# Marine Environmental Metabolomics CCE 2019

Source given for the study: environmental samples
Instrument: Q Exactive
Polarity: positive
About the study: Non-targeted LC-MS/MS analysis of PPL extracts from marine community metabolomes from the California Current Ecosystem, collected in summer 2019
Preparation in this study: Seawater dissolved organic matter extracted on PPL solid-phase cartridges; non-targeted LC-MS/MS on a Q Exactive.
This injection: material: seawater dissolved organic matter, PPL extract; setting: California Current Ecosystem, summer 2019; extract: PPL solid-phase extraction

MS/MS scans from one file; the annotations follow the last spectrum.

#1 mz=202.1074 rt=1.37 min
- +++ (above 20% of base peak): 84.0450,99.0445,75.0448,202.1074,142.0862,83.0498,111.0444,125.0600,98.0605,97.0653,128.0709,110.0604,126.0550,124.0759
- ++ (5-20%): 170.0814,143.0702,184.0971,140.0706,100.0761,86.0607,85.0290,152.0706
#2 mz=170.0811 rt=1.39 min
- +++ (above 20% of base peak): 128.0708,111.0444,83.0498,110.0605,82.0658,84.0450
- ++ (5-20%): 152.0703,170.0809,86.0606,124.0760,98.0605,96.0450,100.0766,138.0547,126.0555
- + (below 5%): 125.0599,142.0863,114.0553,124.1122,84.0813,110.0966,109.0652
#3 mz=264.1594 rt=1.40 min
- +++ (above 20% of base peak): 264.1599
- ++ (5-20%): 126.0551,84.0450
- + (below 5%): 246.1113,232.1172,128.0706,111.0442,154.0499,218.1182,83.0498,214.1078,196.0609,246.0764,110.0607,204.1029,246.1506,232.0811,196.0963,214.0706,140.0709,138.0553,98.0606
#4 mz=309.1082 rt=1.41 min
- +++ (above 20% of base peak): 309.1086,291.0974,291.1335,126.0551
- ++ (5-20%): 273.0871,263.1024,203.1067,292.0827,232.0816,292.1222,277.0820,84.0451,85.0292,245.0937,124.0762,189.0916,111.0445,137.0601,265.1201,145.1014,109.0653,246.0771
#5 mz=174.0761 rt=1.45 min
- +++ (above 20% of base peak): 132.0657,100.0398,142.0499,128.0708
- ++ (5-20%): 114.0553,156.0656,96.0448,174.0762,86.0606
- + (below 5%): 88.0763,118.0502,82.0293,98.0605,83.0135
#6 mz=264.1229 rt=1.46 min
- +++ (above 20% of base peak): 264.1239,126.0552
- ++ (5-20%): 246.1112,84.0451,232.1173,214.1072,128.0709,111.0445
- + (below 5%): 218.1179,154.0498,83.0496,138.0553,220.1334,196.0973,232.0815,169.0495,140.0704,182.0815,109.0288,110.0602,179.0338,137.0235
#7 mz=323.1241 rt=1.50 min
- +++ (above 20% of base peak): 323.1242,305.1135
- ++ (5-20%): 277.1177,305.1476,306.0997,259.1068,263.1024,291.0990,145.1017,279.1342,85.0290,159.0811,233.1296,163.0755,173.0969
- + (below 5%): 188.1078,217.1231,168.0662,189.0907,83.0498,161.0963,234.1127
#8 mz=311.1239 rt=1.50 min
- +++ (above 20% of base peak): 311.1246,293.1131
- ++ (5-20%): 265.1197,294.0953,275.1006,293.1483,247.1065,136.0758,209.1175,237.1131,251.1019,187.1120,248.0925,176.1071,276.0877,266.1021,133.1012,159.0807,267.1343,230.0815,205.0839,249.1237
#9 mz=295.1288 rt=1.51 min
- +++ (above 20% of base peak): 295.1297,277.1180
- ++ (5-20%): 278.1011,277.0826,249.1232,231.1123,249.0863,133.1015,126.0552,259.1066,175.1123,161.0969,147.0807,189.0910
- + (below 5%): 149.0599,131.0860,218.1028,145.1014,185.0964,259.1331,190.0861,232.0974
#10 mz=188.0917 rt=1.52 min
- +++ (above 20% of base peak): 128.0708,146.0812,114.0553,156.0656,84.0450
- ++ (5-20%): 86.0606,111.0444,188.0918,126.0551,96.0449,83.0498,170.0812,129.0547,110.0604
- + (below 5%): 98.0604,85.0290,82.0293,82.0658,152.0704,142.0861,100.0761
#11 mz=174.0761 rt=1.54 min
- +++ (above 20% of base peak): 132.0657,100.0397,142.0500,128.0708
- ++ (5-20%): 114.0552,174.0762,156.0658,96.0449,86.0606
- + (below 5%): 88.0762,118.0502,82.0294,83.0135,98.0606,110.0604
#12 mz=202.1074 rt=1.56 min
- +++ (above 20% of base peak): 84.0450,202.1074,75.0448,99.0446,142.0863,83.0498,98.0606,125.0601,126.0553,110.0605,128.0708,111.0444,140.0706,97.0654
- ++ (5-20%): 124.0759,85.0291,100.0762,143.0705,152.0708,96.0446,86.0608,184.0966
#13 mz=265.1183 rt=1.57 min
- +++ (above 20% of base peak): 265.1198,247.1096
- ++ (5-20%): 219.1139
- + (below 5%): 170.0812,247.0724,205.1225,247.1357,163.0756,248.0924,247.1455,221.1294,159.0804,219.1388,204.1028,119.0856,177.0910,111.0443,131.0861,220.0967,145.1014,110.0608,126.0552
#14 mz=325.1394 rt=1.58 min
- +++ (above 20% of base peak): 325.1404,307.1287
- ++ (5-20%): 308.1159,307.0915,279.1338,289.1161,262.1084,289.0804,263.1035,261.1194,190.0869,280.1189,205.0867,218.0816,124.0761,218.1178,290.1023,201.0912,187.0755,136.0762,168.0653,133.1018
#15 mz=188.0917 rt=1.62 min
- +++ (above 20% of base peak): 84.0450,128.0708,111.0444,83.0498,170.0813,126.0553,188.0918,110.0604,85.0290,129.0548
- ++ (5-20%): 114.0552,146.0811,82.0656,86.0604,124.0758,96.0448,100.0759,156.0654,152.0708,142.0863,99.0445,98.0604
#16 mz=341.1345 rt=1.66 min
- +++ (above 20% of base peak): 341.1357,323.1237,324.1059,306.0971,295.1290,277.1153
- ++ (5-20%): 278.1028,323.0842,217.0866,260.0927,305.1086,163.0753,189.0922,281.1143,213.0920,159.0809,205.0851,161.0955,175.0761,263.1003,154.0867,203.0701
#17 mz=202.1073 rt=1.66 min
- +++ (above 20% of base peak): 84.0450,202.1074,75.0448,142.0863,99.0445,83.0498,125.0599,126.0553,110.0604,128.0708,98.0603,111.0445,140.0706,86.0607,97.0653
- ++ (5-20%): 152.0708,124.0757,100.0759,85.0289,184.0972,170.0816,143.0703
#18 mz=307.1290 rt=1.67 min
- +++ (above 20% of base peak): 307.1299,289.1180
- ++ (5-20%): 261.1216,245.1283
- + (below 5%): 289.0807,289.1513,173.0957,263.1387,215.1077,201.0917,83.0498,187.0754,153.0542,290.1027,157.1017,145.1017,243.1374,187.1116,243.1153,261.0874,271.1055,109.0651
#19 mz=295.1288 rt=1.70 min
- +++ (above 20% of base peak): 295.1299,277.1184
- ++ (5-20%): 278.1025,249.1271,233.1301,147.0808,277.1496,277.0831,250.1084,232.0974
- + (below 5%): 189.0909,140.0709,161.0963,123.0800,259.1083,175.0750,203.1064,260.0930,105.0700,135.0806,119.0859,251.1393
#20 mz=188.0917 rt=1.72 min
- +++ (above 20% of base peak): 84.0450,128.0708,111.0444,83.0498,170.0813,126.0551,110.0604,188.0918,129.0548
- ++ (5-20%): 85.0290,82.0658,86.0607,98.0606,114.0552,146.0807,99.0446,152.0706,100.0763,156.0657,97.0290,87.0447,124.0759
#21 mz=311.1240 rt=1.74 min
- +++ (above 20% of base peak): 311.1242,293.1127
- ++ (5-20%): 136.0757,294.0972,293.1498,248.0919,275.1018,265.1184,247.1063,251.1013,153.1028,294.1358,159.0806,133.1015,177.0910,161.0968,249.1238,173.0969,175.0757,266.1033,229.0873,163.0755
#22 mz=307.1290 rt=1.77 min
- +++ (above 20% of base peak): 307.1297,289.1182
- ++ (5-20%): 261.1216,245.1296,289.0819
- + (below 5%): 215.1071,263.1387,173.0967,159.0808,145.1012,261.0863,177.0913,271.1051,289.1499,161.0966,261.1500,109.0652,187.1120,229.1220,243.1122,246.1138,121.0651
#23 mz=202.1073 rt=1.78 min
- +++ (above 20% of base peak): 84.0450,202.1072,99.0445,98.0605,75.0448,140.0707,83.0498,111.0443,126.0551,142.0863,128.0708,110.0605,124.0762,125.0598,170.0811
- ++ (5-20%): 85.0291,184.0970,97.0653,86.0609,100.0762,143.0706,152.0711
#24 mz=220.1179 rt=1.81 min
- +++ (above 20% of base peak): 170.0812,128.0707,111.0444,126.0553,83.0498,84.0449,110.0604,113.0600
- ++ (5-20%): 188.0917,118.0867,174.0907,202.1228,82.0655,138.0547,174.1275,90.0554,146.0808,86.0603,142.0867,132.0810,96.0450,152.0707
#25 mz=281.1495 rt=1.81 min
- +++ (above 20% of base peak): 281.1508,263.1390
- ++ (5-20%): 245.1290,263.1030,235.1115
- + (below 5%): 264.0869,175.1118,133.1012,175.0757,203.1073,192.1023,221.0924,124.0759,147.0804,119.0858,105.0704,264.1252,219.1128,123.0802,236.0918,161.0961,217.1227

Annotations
1 (202.1074): Ion formula C9H16NO4+; adduct and structure open.
Peaks: 75.0448 C3H7O2+ | 83.0498 C5H7O+ | 84.0450 C4H6NO+ | 85.0290 C4H5O2+ | 86.0607 C4H8NO+ | 97.0653 C6H9O+ | 98.0605 C5H8NO+ | 99.0445 C5H7O2+ | 100.0761 C5H10NO+ | 110.0604 C6H8NO+ | 111.0444 C6H7O2+ | 124.0759 C7H10NO+ | 125.0600 C7H9O2+ | 126.0550 C6H8NO2+ | 128.0709 C6H10NO2+ | 140.0706 C7H10NO2+ | 142.0862 C7H12NO2+ | 143.0702 C7H11O3+ | 152.0706 C8H10NO2+ | 170.0814 C8H12NO3+ | 184.0971 C9H14NO3+ | 202.1074 C9H16NO4+ precursor
2 (170.0811): Ion formula C8H12NO3+; adduct and structure open. Possibly formed in the source. Estimated probability 1.00.
Peaks: 82.0658 C5H8N+ | 83.0498 C5H7O+ | 84.0450 C4H6NO+ | 86.0606 C4H8NO+ | 96.0450 C5H6NO+ | 98.0605 C5H8NO+ | 100.0766 C5H10NO+ | 110.0605 C6H8NO+ | 111.0444 C6H7O2+ | 124.0760 C7H10NO+ | 125.0599 C7H9O2+ | 126.0555 C6H8NO2+ | 128.0708 C6H10NO2+ | 138.0547 C7H8NO2+ | 152.0703 C8H10NO2+ | 170.0809 C8H12NO3+ precursor
3 (264.1594): Ion formula C15H22NO3+; adduct and structure open.
Peaks: 83.0498 C5H7O+ | 84.0450 C4H6NO+ | 98.0606 C5H8NO+ | 110.0607 C6H8NO+ | 111.0442 C6H7O2+ | 126.0551 C6H8NO2+ | 128.0706 C6H10NO2+ | 138.0553 C7H8NO2+ | 140.0709 C7H10NO2+ | 154.0499 C7H8NO3+ | 204.1029 C12H14NO2+ | 218.1182 C13H16NO2+ | 246.1506 C15H20NO2+ | 264.1599 C15H22NO3+ precursor
4 (309.1082): Ion formula C14H17N2O6+; adduct and structure open.
Possible structures for C14H16N2O6 [M+H]+ (probability): Indicaxanthin, O=C([O-])C1=CC(=CC=[N+]2CCCC2C(=O)O)CC(C(=O)O)N1 (0.10) | none of these (0.90)
Peaks: 84.0451 C4H6NO+ | 85.0292 C4H5O2+ | 109.0653 C7H9O+ | 111.0445 C6H7O2+ | 124.0762 C7H10NO+ | 126.0551 C6H8NO2+ | 137.0601 C8H9O2+ | 145.1014 C11H13+ | 189.0916 C12H13O2+ | 203.1067 C13H15O2+ | 232.0816 C9H14NO6+ | 245.0937 C13H13N2O3+ | 246.0771 C13H12NO4+ | 263.1024 C13H15N2O4+ | 265.1201 C13H17N2O4+ | 273.0871 C14H13N2O4+ | 277.0820 C13H13N2O5+ | 291.0974 C14H15N2O5+ | 292.0827 C14H14NO6+ | 309.1086 C14H17N2O6+ precursor
5 (174.0761): C7H12NO4+; most likely C7H11NO4 as [M+H]+. No structure assigned. Estimated probability 0.90.
Peaks: 82.0293 C4H4NO+ | 86.0606 C4H8NO+ | 88.0763 C4H10NO+ | 96.0448 C5H6NO+ | 100.0398 C4H6NO2+ | 114.0553 C5H8NO2+ | 118.0502 C4H8NO3+ | 128.0708 C6H10NO2+ | 132.0657 C5H10NO3+ | 142.0499 C6H8NO3+ | 156.0656 C7H10NO3+ | 174.0762 C7H12NO4+ precursor
6 (264.1229): Ion formula C14H18NO4+; adduct and structure open. Estimated probability 0.99.
Peaks: 83.0496 C5H7O+ | 84.0451 C4H6NO+ | 109.0288 C6H5O2+ | 110.0602 C6H8NO+ | 111.0445 C6H7O2+ | 126.0552 C6H8NO2+ | 128.0709 C6H10NO2+ | 137.0235 C7H5O3+ | 138.0553 C7H8NO2+ | 140.0704 C7H10NO2+ | 154.0498 C7H8NO3+ | 169.0495 C8H9O4+ | 179.0338 C9H7O4+ | 182.0815 C9H12NO3+ | 196.0973 C10H14NO3+ | 214.1072 C10H16NO4+ | 218.1179 C13H16NO2+ | 220.1334 C13H18NO2+ | 264.1239 C14H18NO4+ precursor
7 (323.1241): Ion formula C15H19N2O6+; adduct and structure open. Estimated probability 0.99.
Peaks: 83.0498 C5H7O+ | 85.0290 C4H5O2+ | 145.1017 C11H13+ | 159.0811 C11H11O+ | 161.0963 C11H13O+ | 163.0755 C10H11O2+ | 168.0662 C8H10NO3+ | 188.1078 C12H14NO+ | 189.0907 C12H13O2+ | 217.1231 C14H17O2+ | 233.1296 C13H17N2O2+ | 234.1127 C13H16NO3+ | 259.1068 C11H17NO6+• | 263.1024 C13H15N2O4+ | 279.1342 C14H19N2O4+ | 291.0990 C14H15N2O5+ | 305.1135 C15H17N2O5+ | 306.0997 C15H16NO6+ | 323.1242 C15H19N2O6+ precursor
8 (311.1239): C14H19N2O6+; most likely C14H18N2O6 as [M+H]+. No structure assigned. Estimated probability 0.84.
Peaks: 133.1012 C10H13+ | 136.0758 C8H10NO+ | 159.0807 C11H11O+ | 176.1071 C11H14NO+ | 187.1120 C13H15O+ | 209.1175 C12H17O3+ | 230.0815 C13H12NO3+ | 237.1131 C13H17O4+ | 248.0925 C13H14NO4+ | 249.1237 C13H17N2O3+ | 265.1197 C13H17N2O4+ | 266.1021 C13H16NO5+ | 267.1343 C13H19N2O4+ | 276.0877 C14H14NO5+ | 293.1131 C14H17N2O5+ | 311.1246 C14H19N2O6+ precursor
9 (295.1288): C14H19N2O5+; most likely C14H18N2O5 as [M+H]+. No structure assigned.
Possible structures for C14H18N2O5 [M+H]+ (probability): CCOC(=O)c1cnc2n(c1=O)C(C)CCC2CC(=O)O (0.18) | none of these (0.82)
Peaks: 126.0552 C6H8NO2+ | 131.0860 C10H11+ | 133.1015 C10H13+ | 145.1014 C11H13+ | 147.0807 C10H11O+ | 149.0599 C9H9O2+ | 161.0969 C11H13O+ | 175.1123 C12H15O+ | 185.0964 C13H13O+ | 189.0910 C12H13O2+ | 190.0861 C11H12NO2+ | 218.1028 C9H16NO5+ | 232.0974 C13H14NO3+ | 249.1232 C13H17N2O3+ | 277.1180 C14H17N2O4+ | 295.1297 C14H19N2O5+ precursor
10 (188.0917): Ion formula C8H14NO4+; adduct and structure open. Class: Organooxygen compounds.
Peaks: 83.0498 C5H7O+ | 84.0450 C4H6NO+ | 85.0290 C4H5O2+ | 86.0606 C4H8NO+ | 96.0449 C5H6NO+ | 98.0604 C5H8NO+ | 110.0604 C6H8NO+ | 111.0444 C6H7O2+ | 114.0553 C5H8NO2+ | 126.0551 C6H8NO2+ | 128.0708 C6H10NO2+ | 129.0547 C6H9O3+ | 146.0812 C6H12NO3+ | 156.0656 C7H10NO3+ | 170.0812 C8H12NO3+ | 188.0918 C8H14NO4+ precursor
11 (174.0761): Ion formula C7H12NO4+; adduct and structure open.
Peaks: 86.0606 C4H8NO+ | 88.0762 C4H10NO+ | 96.0449 C5H6NO+ | 100.0397 C4H6NO2+ | 114.0552 C5H8NO2+ | 128.0708 C6H10NO2+ | 132.0657 C5H10NO3+ | 142.0500 C6H8NO3+ | 156.0658 C7H10NO3+ | 174.0762 C7H12NO4+ precursor
12 (202.1074): Ion formula C9H16NO4+; adduct and structure open. Estimated probability 1.00.
Peaks: 75.0448 C3H7O2+ | 83.0498 C5H7O+ | 84.0450 C4H6NO+ | 85.0291 C4H5O2+ | 86.0608 C4H8NO+ | 96.0446 C5H6NO+ | 97.0654 C6H9O+ | 98.0606 C5H8NO+ | 99.0446 C5H7O2+ | 100.0762 C5H10NO+ | 110.0605 C6H8NO+ | 111.0444 C6H7O2+ | 124.0759 C7H10NO+ | 125.0601 C7H9O2+ | 126.0553 C6H8NO2+ | 128.0708 C6H10NO2+ | 140.0706 C7H10NO2+ | 142.0863 C7H12NO2+ | 143.0705 C7H11O3+ | 152.0708 C8H10NO2+ | 184.0966 C9H14NO3+ | 202.1074 C9H16NO4+ precursor
13 (265.1183): Ion formula C13H17N2O4+; adduct and structure open. Estimated probability 0.95.
Peaks: 110.0608 C6H8NO+ | 111.0443 C6H7O2+ | 119.0856 C9H11+ | 126.0552 C6H8NO2+ | 131.0861 C10H11+ | 145.1014 C11H13+ | 159.0804 C11H11O+ | 163.0756 C10H11O2+ | 170.0812 C8H12NO3+ | 177.0910 C11H13O2+ | 204.1028 C12H14NO2+ | 219.1139 C12H15N2O2+ | 220.0967 C12H14NO3+ | 221.1294 C12H17N2O2+ | 247.1096 C13H15N2O3+ | 248.0924 C13H14NO4+ | 265.1198 C13H17N2O4+ precursor
14 (325.1394): Ion formula C15H21N2O6+; adduct and structure open. Estimated probability 0.97.
Peaks: 124.0761 C7H10NO+ | 133.1018 C10H13+ | 136.0762 C8H10NO+ | 168.0653 C8H10NO3+ | 187.0755 C12H11O2+ | 190.0869 C11H12NO2+ | 201.0912 C13H13O2+ | 205.0867 C12H13O3+ | 218.0816 C12H12NO3+ | 218.1178 C13H16NO2+ | 262.1084 C14H16NO4+ | 263.1035 C13H15N2O4+ | 279.1338 C14H19N2O4+ | 280.1189 C14H18NO5+ | 290.1023 C15H16NO5+ | 307.1287 C15H19N2O5+ | 325.1404 C15H21N2O6+ precursor
15 (188.0917): Ion formula C8H14NO4+; adduct and structure open. Class: Organooxygen compounds.
Peaks: 82.0656 C5H8N+ | 83.0498 C5H7O+ | 84.0450 C4H6NO+ | 85.0290 C4H5O2+ | 86.0604 C4H8NO+ | 96.0448 C5H6NO+ | 98.0604 C5H8NO+ | 99.0445 C5H7O2+ | 100.0759 C5H10NO+ | 110.0604 C6H8NO+ | 111.0444 C6H7O2+ | 114.0552 C5H8NO2+ | 124.0758 C7H10NO+ | 126.0553 C6H8NO2+ | 128.0708 C6H10NO2+ | 129.0548 C6H9O3+ | 142.0863 C7H12NO2+ | 146.0811 C6H12NO3+ | 152.0708 C8H10NO2+ | 156.0654 C7H10NO3+ | 170.0813 C8H12NO3+ | 188.0918 C8H14NO4+ precursor
16 (341.1345): Ion formula C15H21N2O7+; adduct and structure open. Estimated probability 0.95.
Peaks: 154.0867 C8H12NO2+ | 159.0809 C11H11O+ | 163.0753 C10H11O2+ | 175.0761 C11H11O2+ | 189.0922 C12H13O2+ | 203.0701 C12H11O3+ | 213.0920 C14H13O2+ | 217.0866 C13H13O3+ | 260.0927 C14H14NO4+ | 278.1028 C14H16NO5+ | 281.1143 C13H17N2O5+ | 295.1290 C14H19N2O5+ | 306.0971 C15H16NO6+ | 323.1237 C15H19N2O6+ | 341.1357 C15H21N2O7+ precursor
17 (202.1073): Ion formula C9H16NO4+; adduct and structure open. Estimated probability 1.00.
Peaks: 75.0448 C3H7O2+ | 83.0498 C5H7O+ | 84.0450 C4H6NO+ | 85.0289 C4H5O2+ | 86.0607 C4H8NO+ | 97.0653 C6H9O+ | 98.0603 C5H8NO+ | 99.0445 C5H7O2+ | 100.0759 C5H10NO+ | 110.0604 C6H8NO+ | 111.0445 C6H7O2+ | 124.0757 C7H10NO+ | 125.0599 C7H9O2+ | 126.0553 C6H8NO2+ | 128.0708 C6H10NO2+ | 140.0706 C7H10NO2+ | 142.0863 C7H12NO2+ | 143.0703 C7H11O3+ | 152.0708 C8H10NO2+ | 170.0816 C8H12NO3+ | 184.0972 C9H14NO3+ | 202.1074 C9H16NO4+ precursor
18 (307.1290): Ion formula C15H19N2O5+; adduct and structure open. Estimated probability 1.00.
Peaks: 83.0498 C5H7O+ | 109.0651 C7H9O+ | 145.1017 C11H13+ | 153.0542 C8H9O3+ | 187.0754 C12H11O2+ | 187.1116 C13H15O+ | 201.0917 C13H13O2+ | 215.1077 C14H15O2+ | 245.1283 C14H17N2O2+ | 261.0874 C13H13N2O4+ | 263.1387 C14H19N2O3+ | 289.1180 C15H17N2O4+ | 290.1027 C15H16NO5+ | 307.1299 C15H19N2O5+ precursor
19 (295.1288): Ion formula C14H19N2O5+; adduct and structure open. Estimated probability 1.00.
Peaks: 105.0700 C8H9+ | 119.0859 C9H11+ | 123.0800 C8H11O+ | 135.0806 C9H11O+ | 140.0709 C7H10NO2+ | 147.0808 C10H11O+ | 161.0963 C11H13O+ | 175.0750 C11H11O2+ | 189.0909 C12H13O2+ | 203.1064 C13H15O2+ | 232.0974 C13H14NO3+ | 233.1301 C13H17N2O2+ | 250.1084 C13H16NO4+ | 251.1393 C13H19N2O3+ | 259.1083 C14H15N2O3+ | 260.0930 C14H14NO4+ | 277.1184 C14H17N2O4+ | 278.1025 C14H16NO5+ | 295.1299 C14H19N2O5+ precursor
20 (188.0917): Ion formula C8H14NO4+; adduct and structure open. Class: Organooxygen compounds.
Peaks: 82.0658 C5H8N+ | 83.0498 C5H7O+ | 84.0450 C4H6NO+ | 85.0290 C4H5O2+ | 86.0607 C4H8NO+ | 87.0447 C4H7O2+ | 97.0290 C5H5O2+ | 98.0606 C5H8NO+ | 99.0446 C5H7O2+ | 100.0763 C5H10NO+ | 110.0604 C6H8NO+ | 111.0444 C6H7O2+ | 114.0552 C5H8NO2+ | 124.0759 C7H10NO+ | 126.0551 C6H8NO2+ | 128.0708 C6H10NO2+ | 129.0548 C6H9O3+ | 152.0706 C8H10NO2+ | 156.0657 C7H10NO3+ | 170.0813 C8H12NO3+ | 188.0918 C8H14NO4+ precursor
21 (311.1240): Ion formula C14H19N2O6+; adduct and structure open. Estimated probability 1.00.
Peaks: 133.1015 C10H13+ | 136.0757 C8H10NO+ | 153.1028 C8H13N2O+ | 159.0806 C11H11O+ | 161.0968 C11H13O+ | 163.0755 C10H11O2+ | 175.0757 C11H11O2+ | 177.0910 C11H13O2+ | 248.0919 C13H14NO4+ | 249.1238 C13H17N2O3+ | 265.1184 C13H17N2O4+ | 266.1033 C13H16NO5+ | 293.1127 C14H17N2O5+ | 294.0972 C14H16NO6+ | 311.1242 C14H19N2O6+ precursor
22 (307.1290): Ion formula C15H19N2O5+; adduct and structure open.
Peaks: 109.0652 C7H9O+ | 121.0651 C8H9O+ | 145.1012 C11H13+ | 159.0808 C11H11O+ | 161.0966 C11H13O+ | 177.0913 C11H13O2+ | 187.1120 C13H15O+ | 215.1071 C14H15O2+ | 245.1296 C14H17N2O2+ | 246.1138 C14H16NO3+ | 263.1387 C14H19N2O3+ | 289.1182 C15H17N2O4+ | 307.1297 C15H19N2O5+ precursor
23 (202.1073): Ion formula C9H16NO4+; adduct and structure open.
Peaks: 75.0448 C3H7O2+ | 83.0498 C5H7O+ | 84.0450 C4H6NO+ | 85.0291 C4H5O2+ | 86.0609 C4H8NO+ | 97.0653 C6H9O+ | 98.0605 C5H8NO+ | 99.0445 C5H7O2+ | 100.0762 C5H10NO+ | 110.0605 C6H8NO+ | 111.0443 C6H7O2+ | 124.0762 C7H10NO+ | 125.0598 C7H9O2+ | 126.0551 C6H8NO2+ | 128.0708 C6H10NO2+ | 140.0707 C7H10NO2+ | 142.0863 C7H12NO2+ | 143.0706 C7H11O3+ | 152.0711 C8H10NO2+ | 170.0811 C8H12NO3+ | 184.0970 C9H14NO3+ | 202.1072 C9H16NO4+ precursor
24 (220.1179): C9H18NO5+; most likely C9H17NO5 as [M+H]+. No structure assigned. Class: Organooxygen compounds. Estimated probability 0.96.
Peaks: 82.0655 C5H8N+ | 83.0498 C5H7O+ | 84.0449 C4H6NO+ | 86.0603 C4H8NO+ | 90.0554 C3H8NO2+ | 96.0450 C5H6NO+ | 110.0604 C6H8NO+ | 111.0444 C6H7O2+ | 113.0600 C6H9O2+ | 118.0867 C5H12NO2+ | 126.0553 C6H8NO2+ | 128.0707 C6H10NO2+ | 138.0547 C7H8NO2+ | 142.0867 C7H12NO2+ | 146.0808 C6H12NO3+ | 152.0707 C8H10NO2+ | 170.0812 C8H12NO3+ | 188.0917 C8H14NO4+
25 (281.1495): Ion formula C14H21N2O4+; adduct and structure open.
Peaks: 105.0704 C8H9+ | 119.0858 C9H11+ | 123.0802 C8H11O+ | 124.0759 C7H10NO+ | 133.1012 C10H13+ | 147.0804 C10H11O+ | 161.0961 C11H13O+ | 175.0757 C11H11O2+ | 175.1118 C12H15O+ | 192.1023 C11H14NO2+ | 203.1073 C13H15O2+ | 219.1128 C12H15N2O2+ | 221.0924 C11H13N2O3+ | 236.0918 C12H14NO4+ | 245.1290 C14H17N2O2+ | 263.1390 C14H19N2O3+ | 264.1252 C14H18NO4+ | 281.1508 C14H21N2O4+ precursor
